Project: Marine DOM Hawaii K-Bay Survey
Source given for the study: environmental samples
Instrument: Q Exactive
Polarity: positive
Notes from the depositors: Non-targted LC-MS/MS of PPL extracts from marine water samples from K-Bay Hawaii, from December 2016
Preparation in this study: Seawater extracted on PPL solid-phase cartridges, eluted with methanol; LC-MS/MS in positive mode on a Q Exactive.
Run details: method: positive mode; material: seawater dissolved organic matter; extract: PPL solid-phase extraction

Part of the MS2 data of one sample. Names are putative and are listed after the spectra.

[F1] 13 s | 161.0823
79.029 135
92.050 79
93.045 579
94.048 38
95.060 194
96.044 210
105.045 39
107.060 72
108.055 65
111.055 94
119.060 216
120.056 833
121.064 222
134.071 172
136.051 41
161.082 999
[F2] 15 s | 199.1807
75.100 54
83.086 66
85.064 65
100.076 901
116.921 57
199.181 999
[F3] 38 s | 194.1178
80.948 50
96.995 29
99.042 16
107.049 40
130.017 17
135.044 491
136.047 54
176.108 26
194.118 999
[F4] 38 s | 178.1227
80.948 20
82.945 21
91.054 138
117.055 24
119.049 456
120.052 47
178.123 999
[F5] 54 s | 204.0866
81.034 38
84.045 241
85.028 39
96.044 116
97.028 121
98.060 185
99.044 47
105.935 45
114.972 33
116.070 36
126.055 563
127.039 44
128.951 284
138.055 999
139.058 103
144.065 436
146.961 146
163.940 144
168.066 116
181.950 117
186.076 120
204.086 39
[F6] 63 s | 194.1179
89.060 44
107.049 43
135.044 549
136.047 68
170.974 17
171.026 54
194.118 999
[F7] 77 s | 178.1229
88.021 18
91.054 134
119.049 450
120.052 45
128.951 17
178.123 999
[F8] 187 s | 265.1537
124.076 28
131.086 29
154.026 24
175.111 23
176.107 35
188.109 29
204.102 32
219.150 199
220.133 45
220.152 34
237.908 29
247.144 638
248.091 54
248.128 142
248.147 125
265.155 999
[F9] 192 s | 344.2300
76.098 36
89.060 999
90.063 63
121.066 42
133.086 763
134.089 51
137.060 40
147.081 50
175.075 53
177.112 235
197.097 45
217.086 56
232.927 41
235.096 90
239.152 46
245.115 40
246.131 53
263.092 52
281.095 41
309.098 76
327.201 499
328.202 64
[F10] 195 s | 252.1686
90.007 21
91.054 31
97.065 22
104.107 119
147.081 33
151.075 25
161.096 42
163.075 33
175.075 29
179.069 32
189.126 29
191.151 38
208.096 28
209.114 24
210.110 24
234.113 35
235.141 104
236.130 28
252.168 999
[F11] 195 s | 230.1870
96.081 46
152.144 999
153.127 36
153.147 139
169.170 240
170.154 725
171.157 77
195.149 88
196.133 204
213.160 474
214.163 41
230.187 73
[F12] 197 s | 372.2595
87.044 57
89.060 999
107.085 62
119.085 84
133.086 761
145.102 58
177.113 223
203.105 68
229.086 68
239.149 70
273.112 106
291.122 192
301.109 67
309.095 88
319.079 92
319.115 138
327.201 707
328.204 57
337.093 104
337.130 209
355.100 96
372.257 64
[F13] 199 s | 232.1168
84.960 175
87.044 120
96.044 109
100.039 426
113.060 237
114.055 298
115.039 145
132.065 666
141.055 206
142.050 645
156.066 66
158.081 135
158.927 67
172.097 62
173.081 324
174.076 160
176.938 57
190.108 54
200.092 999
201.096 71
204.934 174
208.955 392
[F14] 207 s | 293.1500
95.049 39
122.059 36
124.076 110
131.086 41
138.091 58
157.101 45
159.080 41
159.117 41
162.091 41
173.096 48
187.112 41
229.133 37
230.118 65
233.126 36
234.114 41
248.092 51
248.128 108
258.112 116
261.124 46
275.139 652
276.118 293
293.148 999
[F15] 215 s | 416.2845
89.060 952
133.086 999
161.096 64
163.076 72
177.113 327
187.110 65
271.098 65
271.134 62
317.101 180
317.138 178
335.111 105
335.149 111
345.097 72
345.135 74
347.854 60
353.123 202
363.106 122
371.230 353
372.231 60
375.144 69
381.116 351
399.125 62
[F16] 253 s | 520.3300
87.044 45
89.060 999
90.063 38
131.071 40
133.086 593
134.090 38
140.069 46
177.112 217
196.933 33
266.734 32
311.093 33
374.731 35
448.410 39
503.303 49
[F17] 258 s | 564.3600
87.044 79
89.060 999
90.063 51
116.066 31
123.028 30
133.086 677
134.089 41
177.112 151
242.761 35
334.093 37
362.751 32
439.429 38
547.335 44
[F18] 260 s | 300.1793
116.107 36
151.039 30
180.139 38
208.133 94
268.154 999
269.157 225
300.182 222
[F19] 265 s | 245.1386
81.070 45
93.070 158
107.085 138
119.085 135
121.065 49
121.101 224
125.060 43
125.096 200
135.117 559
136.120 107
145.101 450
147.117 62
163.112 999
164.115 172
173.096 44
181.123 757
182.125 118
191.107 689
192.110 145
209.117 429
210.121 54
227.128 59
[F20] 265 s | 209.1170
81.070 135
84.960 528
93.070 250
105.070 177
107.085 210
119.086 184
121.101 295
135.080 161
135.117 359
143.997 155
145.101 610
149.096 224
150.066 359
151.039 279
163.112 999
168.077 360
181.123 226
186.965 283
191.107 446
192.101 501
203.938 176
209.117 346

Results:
F1 (161.0823): Ion formula C8H9N4+; adduct and structure open.
Assigned peaks: 161.082 C8H9N4+ (precursor); 134.071 C7H8N3+ loss of HCN; 120.056 C6H6N3+ loss of C2H3N; 119.060 C7H7N2+ loss of CH2N2; 108.055 C5H6N3+ loss of C3H3N; 107.060 C6H7N2+ loss of C2H2N2; 105.045 C6H5N2+ loss of C2H4N2; 95.060 C5H7N2+ loss of C3H2N2; 93.045 C5H5N2+ loss of C3H4N2; 92.050 C6H6N+ loss of C2H3N3; 79.029 C4H3N2+ loss of C4H6N2
F2 (199.1807): Likely formula C11H22N2O ([M+H]+, ion C11H23N2O+).
Assigned peaks: 199.181 C11H23N2O+ (precursor); 100.076 C5H10NO+ loss of C6H13N; 85.064 C5H9O+ loss of C6H14N2; 83.086 C6H11+ loss of C5H12N2O
F3 (194.1178): Ion formula C11H16NO2+; adduct and structure open.
Assigned peaks: 194.118 C11H16NO2+ (precursor); 176.108 C11H14NO+ loss of H2O; 135.044 C8H7O2+ loss of C3H9N; 107.049 C7H7O+ loss of C4H9NO
F4 (178.1227): Ion formula C11H16NO+; adduct and structure open.
Assigned peaks: 178.123 C11H16NO+ (precursor); 119.049 C8H7O+ loss of C3H9N; 91.054 C7H7+ loss of C4H9NO
F5 (204.0866): Ion formula C8H14NO5+; adduct and structure open.
Assigned peaks: 204.086 C8H14NO5+ (precursor); 186.076 C8H12NO4+ loss of H2O; 168.066 C8H10NO3+ loss of 2 H2O; 144.065 C6H10NO3+ loss of C2H4O2; 138.055 C7H8NO2+ loss of CH6O3; 127.039 C6H7O3+ loss of C2H7NO2; 126.055 C6H8NO2+ loss of C2H6O3; 99.044 C5H7O2+ loss of C3H7NO3; 98.060 C5H8NO+ loss of C3H6O4; 97.028 C5H5O2+ loss of C3H9NO3; 96.044 C5H6NO+ loss of C3H8O4; 84.045 C4H6NO+ loss of C4H8O4
F6 (194.1179): Ion formula C11H16NO2+; adduct and structure open.
Assigned peaks: 194.118 C11H16NO2+ (precursor); 135.044 C8H7O2+ loss of C3H9N; 107.049 C7H7O+ loss of C4H9NO
F7 (178.1229): Ion formula C11H16NO+; adduct and structure open.
Assigned peaks: 178.123 C11H16NO+ (precursor); 119.049 C8H7O+ loss of C3H9N; 91.054 C7H7+ loss of C4H9NO
F8 (265.1537): Ion formula C14H21N2O3+; adduct and structure open.
Assigned peaks: 265.155 C14H21N2O3+ (precursor); 248.128 C14H18NO3+ loss of NH3; 247.144 C14H19N2O2+ loss of H2O; 220.133 C13H18NO2+ loss of CH3NO; 219.150 C13H19N2O+ loss of CH2O2; 204.102 C12H14NO2+ loss of C2H7NO; 176.107 C11H14NO+ loss of C3H7NO2; 131.086 C10H11+ loss of C4H10N2O3; 124.076 C7H10NO+ loss of C7H11NO2
F9 (344.2300): heptaethylene glycol, OCCOCCOCCOCCOCCOCCOCCO; C14H30O8, [M+NH4]+. No standard was run.
Structure candidates for C14H30O8 [M+NH4]+, most likely first: 0.93 heptaethylene glycol, OCCOCCOCCOCCOCCOCCOCCO; 0.07 something else
Assigned peaks: 327.201 C14H31O8+ loss of NH3; 177.112 C8H17O4+ (piece *CCOCCOCCOCCO); 175.075 C11H11O2+ loss of C3H23NO6; 147.081 C10H11O+ loss of C4H23NO7; 133.086 C6H13O3+ (piece *CCOCCOCCO); 121.066 C8H9O+; 89.060 C4H9O2+ (piece *CCOCCO)
F10 (252.1686): Ion formula C11H23N3NaO2+; adduct and structure open. This ion alone may not settle the call.
Assigned peaks: 252.168 C11H23N3NaO2+ (precursor); 235.141 C11H20N2NaO2+ loss of NH3; 191.151 C10H20N2Na+ loss of CH3NO2; 104.107 C5H14NO+ loss of C6H9N2NaO; 97.065 C6H9O+ loss of C5H14N3NaO; 91.054 C7H7+ loss of C4H16N3NaO2
F11 (230.1870): Ion formula C11H24N3O2+; adduct and structure open.
Assigned peaks: 230.187 C11H24N3O2+ (precursor); 213.160 C11H21N2O2+ loss of NH3; 195.149 C11H19N2O+ loss of H2O + NH3; 170.154 C10H20NO+ loss of CH4N2O; 169.170 C10H21N2+ loss of CH3NO2; 152.144 C10H18N+ loss of CH6N2O2; 96.081 C6H10N+ loss of C5H14N2O2
F12 (372.2595): Likely formula C16H34O8 ([M+NH4]+, ion C16H38NO8+).
Structure candidates for C16H34O8 [M+NH4]+, most likely first: 0.20 CCOCCOCCOCCOCCOCCOCCOCCO; 0.80 something else
Assigned peaks: 372.257 C16H38NO8+ (precursor); 327.201 C14H31O8+ loss of C2H7N; 239.149 C10H23O6+ loss of C6H15NO2; 203.105 C13H15O2+ loss of C3H23NO6; 177.113 C8H17O4+ loss of C8H21NO4; 145.102 C11H13+; 133.086 C6H13O3+; 119.085 C9H11+; 107.085 C8H11+; 89.060 C4H9O2+; 87.044 C4H7O2+
F13 (232.1168): Likely formula C10H17NO5 ([M+H]+, ion C10H18NO5+).
Assigned peaks: 200.092 C9H14NO4+ loss of CH4O; 190.108 C8H16NO4+ loss of C2H2O; 174.076 C7H12NO4+ loss of C3H6O; 173.081 C8H13O4+ loss of C2H5NO; 172.097 C8H14NO3+ loss of C2H4O2; 158.081 C7H12NO3+ loss of C3H6O2; 156.066 C7H10NO3+ loss of C3H8O2; 142.050 C6H8NO3+ loss of C4H10O2; 141.055 C7H9O3+ loss of C3H9NO2; 132.065 C5H10NO3+ loss of C5H8O2; 115.039 C5H7O3+ loss of C5H11NO2; 114.055 C5H8NO2+ loss of C5H10O3; 113.060 C6H9O2+ loss of C4H9NO3; 100.039 C4H6NO2+ loss of C6H12O3; 96.044 C5H6NO+ loss of C5H12O4; 87.044 C4H7O2+ loss of C6H11NO3
F14 (293.1500): Ion formula C15H21N2O4+; adduct and structure open.
Assigned peaks: 293.148 C15H21N2O4+ (precursor); 275.139 C15H19N2O3+ loss of H2O; 261.124 C14H17N2O3+ loss of CH4O; 258.112 C15H16NO3+ loss of H2O + NH3; 248.128 C14H18NO3+ loss of CH3NO; 248.092 C13H14NO4+ loss of C2H7N; 234.114 C13H16NO3+ loss of C2H5NO; 230.118 C14H16NO2+ loss of CH5NO2; 229.133 C14H17N2O+ loss of CH2O2 + H2O; 187.112 C13H15O+ loss of C2H6N2O3; 173.096 C12H13O+ loss of C3H8N2O3; 162.091 C10H12NO+ loss of C5H9NO3; 159.117 C12H15+ loss of C3H6N2O4; 159.080 C11H11O+ loss of C4H10N2O3; 157.101 C12H13+ loss of C3H8N2O4; 138.091 C8H12NO+ loss of C7H9NO3; 131.086 C10H11+ loss of C5H10N2O4; 124.076 C7H10NO+ loss of C8H11NO3; 122.059 C7H8NO+ loss of C8H13NO3; 95.049 C6H7O+ loss of C9H14N2O3
F15 (416.2845): Likely formula C18H38O9 ([M+NH4]+, ion C18H42NO9+). Likely class: Organooxygen compounds.
Assigned peaks: 371.230 C16H35O9+ loss of C2H7N; 177.113 C8H17O4+; 163.076 C10H11O2+; 161.096 C11H13O+; 133.086 C6H13O3+; 89.060 C4H9O2+
F16 (520.3300): Neutral formula C22H46O12 ([M+NH4]+); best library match undecaethylene glycol, SMILES OCCOCCOCCOCCOCCOCCOCCOCCOCCOCCOCCO.
Assigned peaks: 503.303 C22H47O12+ loss of NH3; 177.112 C8H17O4+ (piece *CCOCCOCCOCCO); 133.086 C6H13O3+ (piece *CCOCCOCCO); 131.071 C6H11O3+; 89.060 C4H9O2+ (piece *CCOCCO); 87.044 C4H7O2+
F17 (564.3600): [M+NH4]+ of C24H50O13. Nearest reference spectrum dodecaethylene glycol, C(COCCOCCOCCO)OCCOCCOCCOCCOCCOCCOCCOCCO; the fit is partial, so an isomer is as likely.
Assigned peaks: 547.335 C24H51O13+ loss of NH3; 177.112 C8H17O4+; 133.086 C6H13O3+; 89.060 C4H9O2+; 87.044 C4H7O2+
F18 (300.1793): Ion formula C15H26NO5+; adduct and structure open.
Assigned peaks: 300.182 C15H26NO5+ (precursor); 268.154 C14H22NO4+ loss of CH4O; 208.133 C12H18NO2+ loss of C3H8O3
F19 (245.1386): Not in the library, but it fragments like Hydroxysebacic acid (O=C(O)CCCCCCC(O)CC(=O)O) offset by +26.0157 = +C2H2. (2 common, 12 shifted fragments) That gives C12H20O5 ([M+H]+). The formula is firmer than the structure.
Assigned peaks: 227.128 C12H19O4+ loss of H2O; 209.117 C12H17O3+ loss of 2 H2O; 191.107 C12H15O2+ loss of 3 H2O; 181.123 C11H17O2+ loss of CH2O2 + H2O; 173.096 C12H13O+ loss of H8O4; 163.112 C11H15O+ loss of CH6O4; 145.101 C11H13+ loss of CH8O5; 135.117 C10H15+ loss of C2H6O5; 125.060 C7H9O2+ loss of C5H12O3; 121.101 C9H13+ loss of C3H8O5; 121.065 C8H9O+ loss of C4H12O4; 119.085 C9H11+ loss of C3H10O5; 93.070 C7H9+ loss of C5H12O5
F20 (209.1170): Ion formula C12H17O3+; adduct and structure open.
Assigned peaks: 209.117 C12H17O3+ (precursor); 191.107 C12H15O2+ loss of H2O; 181.123 C11H17O2+ loss of CO; 163.112 C11H15O+ loss of CH2O2; 151.039 C8H7O3+ loss of C4H10; 149.096 C10H13O+ loss of C2H4O2; 145.101 C11H13+ loss of CH2O2 + H2O; 135.117 C10H15+ loss of C2H2O3; 135.080 C9H11O+ loss of C3H6O2; 121.101 C9H13+ loss of C3H4O3; 119.086 C9H11+ loss of C3H6O3; 107.085 C8H11+ loss of C4H6O3; 105.070 C8H9+ loss of C4H8O3; 93.070 C7H9+ loss of C5H8O3; 81.070 C6H9+ loss of C6H8O3
